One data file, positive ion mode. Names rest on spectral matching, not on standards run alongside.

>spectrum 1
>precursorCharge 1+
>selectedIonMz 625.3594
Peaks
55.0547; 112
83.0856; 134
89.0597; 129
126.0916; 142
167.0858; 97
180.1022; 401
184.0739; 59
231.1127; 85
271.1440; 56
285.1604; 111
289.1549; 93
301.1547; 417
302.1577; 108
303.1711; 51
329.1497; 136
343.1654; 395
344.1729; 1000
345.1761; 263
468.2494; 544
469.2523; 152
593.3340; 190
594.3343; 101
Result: Ion C34H49N4O7+, likely [M+H]+ of C34H48N4O7; structure open. Class: Tetrapyrroles and derivatives. Estimated probability 0.95. Retention 203 s.
Annotated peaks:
  m/z 55.0547 C4H7+
  m/z 83.0856 C6H11+
  m/z 126.0916 C7H12NO+
  m/z 167.0858 C13H11+
  m/z 180.1022 C10H14NO2+
  m/z 231.1127 C13H15N2O2+
  m/z 271.1440 C16H19N2O2+
  m/z 285.1604 C17H21N2O2+
  m/z 289.1549 C16H21N2O3+
  m/z 301.1547 C17H21N2O3+
  m/z 303.1711 C17H23N2O3+
  m/z 329.1497 C18H21N2O4+
  m/z 343.1654 C19H23N2O4+
  m/z 344.1729 C19H24N2O4+•
  m/z 468.2494 C26H34N3O5+
  m/z 593.3340 C33H45N4O6+

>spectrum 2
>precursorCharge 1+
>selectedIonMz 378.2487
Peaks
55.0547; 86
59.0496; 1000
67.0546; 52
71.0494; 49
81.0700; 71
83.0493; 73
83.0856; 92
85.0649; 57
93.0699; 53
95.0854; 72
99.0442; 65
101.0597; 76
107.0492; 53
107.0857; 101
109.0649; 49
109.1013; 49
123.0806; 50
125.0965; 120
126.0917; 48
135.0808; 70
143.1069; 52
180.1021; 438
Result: The ion is C18H36NO7+. Estimated probability 0.99. Retention 207 s.
Annotated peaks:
  m/z 55.0547 C4H7+
  m/z 59.0496 C3H7O+
  m/z 67.0546 C5H7+
  m/z 71.0494 C4H7O+
  m/z 81.0700 C6H9+
  m/z 83.0493 C5H7O+
  m/z 83.0856 C6H11+
  m/z 85.0649 C5H9O+
  m/z 93.0699 C7H9+
  m/z 95.0854 C7H11+
  m/z 99.0442 C5H7O2+
  m/z 101.0597 C5H9O2+
  m/z 107.0492 C7H7O+
  m/z 107.0857 C8H11+
  m/z 109.0649 C7H9O+
  m/z 109.1013 C8H13+
  m/z 123.0806 C8H11O+
  m/z 125.0965 C8H13O+
  m/z 135.0808 C9H11O+
  m/z 143.1069 C8H15O2+
  m/z 180.1021 C10H14NO2+

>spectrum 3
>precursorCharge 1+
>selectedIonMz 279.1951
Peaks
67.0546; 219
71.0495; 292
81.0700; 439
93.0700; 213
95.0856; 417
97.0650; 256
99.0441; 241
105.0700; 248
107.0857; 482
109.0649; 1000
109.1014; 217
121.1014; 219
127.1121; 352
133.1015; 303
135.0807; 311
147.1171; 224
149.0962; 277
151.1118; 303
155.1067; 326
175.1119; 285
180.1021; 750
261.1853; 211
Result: The ion is C17H27O3+. Estimated probability 0.99. Retention 207 s.
Annotated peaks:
  m/z 67.0546 C5H7+
  m/z 71.0495 C4H7O+
  m/z 81.0700 C6H9+
  m/z 93.0700 C7H9+
  m/z 95.0856 C7H11+
  m/z 97.0650 C6H9O+
  m/z 99.0441 C5H7O2+
  m/z 105.0700 C8H9+
  m/z 107.0857 C8H11+
  m/z 109.0649 C7H9O+
  m/z 109.1014 C8H13+
  m/z 121.1014 C9H13+
  m/z 127.1121 C8H15O+
  m/z 133.1015 C10H13+
  m/z 135.0807 C9H11O+
  m/z 147.1171 C11H15+
  m/z 149.0962 C10H13O+
  m/z 151.1118 C10H15O+
  m/z 155.1067 C9H15O2+
  m/z 175.1119 C12H15O+
  m/z 261.1853 C17H25O2+

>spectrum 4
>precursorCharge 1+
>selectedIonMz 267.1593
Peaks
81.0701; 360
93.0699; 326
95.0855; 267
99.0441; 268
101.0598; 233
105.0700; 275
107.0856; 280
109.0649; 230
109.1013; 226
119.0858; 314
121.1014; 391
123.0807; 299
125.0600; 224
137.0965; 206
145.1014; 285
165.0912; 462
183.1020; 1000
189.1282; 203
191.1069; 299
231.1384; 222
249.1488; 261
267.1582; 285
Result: The ion is C15H23O4+. Estimated probability 1.00. Retention 209 s.
Annotated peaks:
  m/z 81.0701 C6H9+
  m/z 93.0699 C7H9+
  m/z 95.0855 C7H11+
  m/z 99.0441 C5H7O2+
  m/z 101.0598 C5H9O2+
  m/z 105.0700 C8H9+
  m/z 107.0856 C8H11+
  m/z 109.0649 C7H9O+
  m/z 109.1013 C8H13+
  m/z 119.0858 C9H11+
  m/z 121.1014 C9H13+
  m/z 123.0807 C8H11O+
  m/z 125.0600 C7H9O2+
  m/z 137.0965 C9H13O+
  m/z 145.1014 C11H13+
  m/z 165.0912 C10H13O2+
  m/z 183.1020 C10H15O3+
  m/z 189.1282 C13H17O+
  m/z 191.1069 C12H15O2+
  m/z 231.1384 C15H19O2+
  m/z 249.1488 C15H21O3+
  m/z 267.1582 C15H23O4+ precursor

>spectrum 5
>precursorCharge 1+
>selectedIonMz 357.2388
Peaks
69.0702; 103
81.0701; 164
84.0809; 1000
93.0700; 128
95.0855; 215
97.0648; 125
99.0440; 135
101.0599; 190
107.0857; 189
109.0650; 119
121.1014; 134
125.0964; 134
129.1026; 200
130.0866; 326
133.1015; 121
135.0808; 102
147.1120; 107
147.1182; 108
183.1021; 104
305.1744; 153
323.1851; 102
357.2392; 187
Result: Ion C18H33N2O5+, likely [M+H]+ of C18H32N2O5; structure open. Estimated probability 0.91. Retention 209 s.
Annotated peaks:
  m/z 69.0702 C5H9+
  m/z 81.0701 C6H9+
  m/z 84.0809 C5H10N+
  m/z 93.0700 C7H9+
  m/z 95.0855 C7H11+
  m/z 97.0648 C6H9O+
  m/z 99.0440 C5H7O2+
  m/z 101.0599 C5H9O2+
  m/z 107.0857 C8H11+
  m/z 109.0650 C7H9O+
  m/z 121.1014 C9H13+
  m/z 125.0964 C8H13O+
  m/z 129.1026 C6H13N2O+
  m/z 130.0866 C6H12NO2+
  m/z 133.1015 C10H13+
  m/z 135.0808 C9H11O+
  m/z 147.1120 C6H15N2O2+
  m/z 183.1021 C10H15O3+
  m/z 357.2392 C18H33N2O5+ precursor

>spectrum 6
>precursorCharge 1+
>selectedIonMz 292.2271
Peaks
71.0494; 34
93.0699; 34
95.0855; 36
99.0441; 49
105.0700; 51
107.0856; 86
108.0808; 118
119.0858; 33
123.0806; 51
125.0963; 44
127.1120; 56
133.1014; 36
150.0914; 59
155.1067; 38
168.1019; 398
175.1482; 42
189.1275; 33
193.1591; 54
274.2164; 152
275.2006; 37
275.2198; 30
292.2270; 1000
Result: The ion is C18H30NO2+. Estimated probability 0.98. Retention 211 s.
Annotated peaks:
  m/z 71.0494 C4H7O+
  m/z 93.0699 C7H9+
  m/z 95.0855 C7H11+
  m/z 99.0441 C5H7O2+
  m/z 105.0700 C8H9+
  m/z 107.0856 C8H11+
  m/z 108.0808 C7H10N+
  m/z 119.0858 C9H11+
  m/z 123.0806 C8H11O+
  m/z 125.0963 C8H13O+
  m/z 127.1120 C8H15O+
  m/z 133.1014 C10H13+
  m/z 150.0914 C9H12NO+
  m/z 155.1067 C9H15O2+
  m/z 168.1019 C9H14NO2+
  m/z 175.1482 C13H19+
  m/z 189.1275 C13H17O+
  m/z 193.1591 C13H21O+
  m/z 274.2164 C18H28NO+
  m/z 275.2006 C18H27O2+
  m/z 292.2270 C18H30NO2+ precursor

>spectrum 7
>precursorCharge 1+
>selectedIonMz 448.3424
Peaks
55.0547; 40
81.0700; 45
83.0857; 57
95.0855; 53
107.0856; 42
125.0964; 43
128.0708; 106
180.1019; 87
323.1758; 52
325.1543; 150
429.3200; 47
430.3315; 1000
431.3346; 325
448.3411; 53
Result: The ion is C27H46NO4+. Class: Steroids and steroid derivatives. Estimated probability 0.96. Retention 214 s.
Annotated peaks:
  m/z 55.0547 C4H7+
  m/z 81.0700 C6H9+
  m/z 83.0857 C6H11+
  m/z 95.0855 C7H11+
  m/z 107.0856 C8H11+
  m/z 125.0964 C8H13O+
  m/z 128.0708 C6H10NO2+
  m/z 180.1019 C10H14NO2+
  m/z 430.3315 C27H44NO3+
  m/z 448.3411 C27H46NO4+ precursor

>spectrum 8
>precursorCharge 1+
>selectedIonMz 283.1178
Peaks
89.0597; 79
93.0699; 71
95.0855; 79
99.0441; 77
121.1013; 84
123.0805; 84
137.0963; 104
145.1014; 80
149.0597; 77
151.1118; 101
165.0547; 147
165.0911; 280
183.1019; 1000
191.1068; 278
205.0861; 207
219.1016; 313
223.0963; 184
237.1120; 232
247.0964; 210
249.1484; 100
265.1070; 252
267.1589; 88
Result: Ion C14H19O6+, likely [M+H]+ of C14H18O6; structure open. Estimated probability 0.96. Retention 214 s.
Candidates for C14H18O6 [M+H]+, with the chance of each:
  38% CC1CCC2C(=O)C(=O)OC3OC4(C)CCC1C32OO4
  3% CC1C(=O)OC2OC3(C)CCC4CC(=O)CC1C42OO3
  59% other
Annotated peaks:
  m/z 89.0597 C4H9O2+
  m/z 93.0699 C7H9+
  m/z 95.0855 C7H11+
  m/z 99.0441 C5H7O2+
  m/z 121.1013 C9H13+
  m/z 123.0805 C8H11O+
  m/z 137.0963 C9H13O+
  m/z 145.1014 C11H13+
  m/z 149.0597 C9H9O2+
  m/z 151.1118 C10H15O+
  m/z 165.0547 C9H9O3+
  m/z 165.0911 C10H13O2+
  m/z 183.1019 C10H15O3+
  m/z 191.1068 C12H15O2+
  m/z 205.0861 C12H13O3+
  m/z 219.1016 C13H15O3+
  m/z 223.0963 C12H15O4+
  m/z 237.1120 C13H17O4+
  m/z 247.0964 C14H15O4+
  m/z 265.1070 C14H17O5+

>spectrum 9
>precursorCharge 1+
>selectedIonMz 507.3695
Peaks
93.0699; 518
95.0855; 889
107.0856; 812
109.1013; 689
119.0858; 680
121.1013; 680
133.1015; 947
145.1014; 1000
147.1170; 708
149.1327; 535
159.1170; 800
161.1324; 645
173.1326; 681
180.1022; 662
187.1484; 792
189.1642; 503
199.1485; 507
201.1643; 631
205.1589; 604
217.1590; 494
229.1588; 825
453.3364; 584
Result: Tentative: Gymnemagenin (C30H50O6, [M+H]+), CC1(C)CC2C3=CCC4C5(C)CCC(O)C(C)(CO)C5CCC4(C)C3(C)CC(O)C2(CO)C(O)C1O, or a close isomer. Compound class: Lipids and lipid-like molecules > Prenol lipids. Retention 220 s.
Annotated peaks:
  m/z 93.0699 C7H9+
  m/z 95.0855 C7H11+
  m/z 107.0856 C8H11+
  m/z 109.1013 C8H13+
  m/z 119.0858 C9H11+
  m/z 121.1013 C9H13+
  m/z 133.1015 C10H13+
  m/z 145.1014 C11H13+
  m/z 147.1170 C11H15+
  m/z 149.1327 C11H17+
  m/z 159.1170 C12H15+
  m/z 161.1324 C12H17+
  m/z 173.1326 C13H17+
  m/z 187.1484 C14H19+
  m/z 189.1642 C14H21+
  m/z 199.1485 C15H19+
  m/z 201.1643 C15H21+
  m/z 205.1589 C14H21O+
  m/z 217.1590 C15H21O+
  m/z 229.1588 C16H21O+

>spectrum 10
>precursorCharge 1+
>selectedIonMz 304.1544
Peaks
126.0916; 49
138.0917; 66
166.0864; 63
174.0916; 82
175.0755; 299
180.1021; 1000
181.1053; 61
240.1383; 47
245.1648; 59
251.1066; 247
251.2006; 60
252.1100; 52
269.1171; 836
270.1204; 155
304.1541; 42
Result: The ion is C17H22NO4+. Estimated probability 1.00. Retention 221 s.
Annotated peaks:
  m/z 166.0864 C9H12NO2+
  m/z 174.0916 C11H12NO+
  m/z 175.0755 C11H11O2+
  m/z 180.1021 C10H14NO2+
  m/z 240.1383 C16H18NO+
  m/z 251.1066 C17H15O2+
  m/z 269.1171 C17H17O3+
  m/z 304.1541 C17H22NO4+ precursor

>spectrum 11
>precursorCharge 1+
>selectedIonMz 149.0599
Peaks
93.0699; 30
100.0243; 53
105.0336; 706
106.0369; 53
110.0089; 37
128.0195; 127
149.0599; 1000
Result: The ion is C9H9O2+. Estimated probability 0.98. Retention 222 s.
Annotated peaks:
  m/z 93.0699 C7H9+
  m/z 105.0336 C7H5O+
  m/z 149.0599 C9H9O2+ precursor

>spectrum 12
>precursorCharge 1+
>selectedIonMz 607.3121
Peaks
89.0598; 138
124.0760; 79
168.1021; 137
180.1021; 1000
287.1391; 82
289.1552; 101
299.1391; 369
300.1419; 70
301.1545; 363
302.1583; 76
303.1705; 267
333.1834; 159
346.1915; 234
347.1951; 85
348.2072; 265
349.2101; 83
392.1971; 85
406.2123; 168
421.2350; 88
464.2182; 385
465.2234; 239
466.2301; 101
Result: Ion C33H43N4O7+, likely [M+H]+ of C33H42N4O7; structure open. Class: Tetrapyrroles and derivatives. Estimated probability 0.93. Retention 225 s.
Annotated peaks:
  m/z 124.0760 C7H10NO+
  m/z 168.1021 C9H14NO2+
  m/z 180.1021 C10H14NO2+
  m/z 287.1391 C16H19N2O3+
  m/z 289.1552 C16H21N2O3+
  m/z 299.1391 C17H19N2O3+
  m/z 301.1545 C17H21N2O3+
  m/z 303.1705 C17H23N2O3+
  m/z 333.1834 C21H23N3O+•
  m/z 346.1915 C22H24N3O+
  m/z 348.2072 C22H26N3O+
  m/z 392.1971 C23H26N3O3+
  m/z 406.2123 C24H28N3O3+
  m/z 421.2350 C22H33N2O6+
  m/z 464.2182 C26H30N3O5+

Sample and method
Species: Homo sapiens
MS platform: Q Exactive
Study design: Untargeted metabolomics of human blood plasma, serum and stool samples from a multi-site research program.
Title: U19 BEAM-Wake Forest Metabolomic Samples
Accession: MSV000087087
